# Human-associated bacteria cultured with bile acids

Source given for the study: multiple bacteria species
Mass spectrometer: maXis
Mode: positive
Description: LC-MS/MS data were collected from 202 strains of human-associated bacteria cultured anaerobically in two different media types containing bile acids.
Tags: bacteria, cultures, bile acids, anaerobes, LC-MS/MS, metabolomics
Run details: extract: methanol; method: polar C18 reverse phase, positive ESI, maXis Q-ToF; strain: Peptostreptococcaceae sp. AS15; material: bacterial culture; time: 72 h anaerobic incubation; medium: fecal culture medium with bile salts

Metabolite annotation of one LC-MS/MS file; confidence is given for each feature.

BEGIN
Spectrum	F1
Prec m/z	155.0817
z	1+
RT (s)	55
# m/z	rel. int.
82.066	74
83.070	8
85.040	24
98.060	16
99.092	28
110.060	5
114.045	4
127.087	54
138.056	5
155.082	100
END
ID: Ion formula C7H11N2O2+; adduct and structure open. (p = 1.00).
Peak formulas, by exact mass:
82.066 C5H8N+ (C2H3NO2 lost)
85.040 C3H5N2O+ (C4H6O lost)
98.060 C5H8NO+ (C2H3NO lost)
99.092 C5H11N2+ (C2O2 lost)
110.060 C6H8NO+ (CH3NO lost)
127.087 C6H11N2O+ (CO lost)
138.056 C7H8NO2+ (NH3 lost)
155.082 C7H11N2O2+ precursor

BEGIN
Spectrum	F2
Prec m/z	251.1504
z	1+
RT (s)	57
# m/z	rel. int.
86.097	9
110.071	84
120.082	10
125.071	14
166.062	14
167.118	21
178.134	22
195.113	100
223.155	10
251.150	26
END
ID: Likely formula C12H18N4O2 ([M+H]+, ion C12H19N4O2+). (p = 0.84).
Peak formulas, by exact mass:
86.097 C5H12N+
110.071 C5H8N3+
125.071 C6H9N2O+
166.062 C7H8N3O2+ (C5H11N lost)
167.118 C9H15N2O+ (C3H4N2O lost)
178.134 C10H16N3+ (C2H3NO2 lost)
195.113 C10H15N2O2+ (C2H4N2 lost)
223.155 C11H19N4O+ (CO lost)
251.150 C12H19N4O2+ precursor
Candidates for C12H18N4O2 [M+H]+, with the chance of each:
Cyclo(histidyl-leucyl), CC(C)CC1NC(=O)C(Cc2cnc[nH]2)NC1=O (0.37)
something else (0.63)

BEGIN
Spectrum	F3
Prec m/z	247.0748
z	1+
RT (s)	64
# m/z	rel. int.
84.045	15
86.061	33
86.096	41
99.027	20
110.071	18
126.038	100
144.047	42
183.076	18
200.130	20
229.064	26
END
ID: Ion formula probably C9H15N2O4S+. (p = 0.55).
Peak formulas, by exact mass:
84.045 C4H6NO+
86.061 C4H8NO+
86.096 C5H12N+
126.038 C6H8NS+
144.047 C6H10NOS+
183.076 C8H11N2O3+ (CH4OS lost)
229.064 C9H13N2O3S+ (H2O lost)

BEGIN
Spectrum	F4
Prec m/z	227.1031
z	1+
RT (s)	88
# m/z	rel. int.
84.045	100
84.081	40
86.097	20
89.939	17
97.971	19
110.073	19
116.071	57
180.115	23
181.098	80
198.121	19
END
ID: Ion formula C10H15N2O4+; adduct and structure open. (p = 0.97).
Peak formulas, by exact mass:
84.045 C4H6NO+
84.081 C5H10N+
86.097 C5H12N+
116.071 C5H10NO2+
181.098 C9H13N2O2+ (CH2O2 lost)

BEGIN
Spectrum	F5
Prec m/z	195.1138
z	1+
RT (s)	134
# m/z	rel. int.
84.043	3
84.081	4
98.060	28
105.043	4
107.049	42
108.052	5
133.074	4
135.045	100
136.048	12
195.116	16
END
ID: Ion formula C10H15N2O2+; adduct and structure open. (p = 1.00).
Peak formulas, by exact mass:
84.081 C5H10N+
98.060 C5H8NO+ (C5H7NO lost)
107.049 C7H7O+ (C3H8N2O lost)
135.045 C8H7O2+ (C2H8N2 lost)
Candidates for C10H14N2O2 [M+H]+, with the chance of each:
O=C1C2CCCN2C(=O)C2CCCN12 (0.47)
C=CCC1NC(=O)C2CCCN2C1=O (0.05)
3,6-bis(prop-2-enyl)piperazine-2,5-dione, C=CCC1NC(=O)C(CC=C)NC1=O (0.04)
something else (0.44)
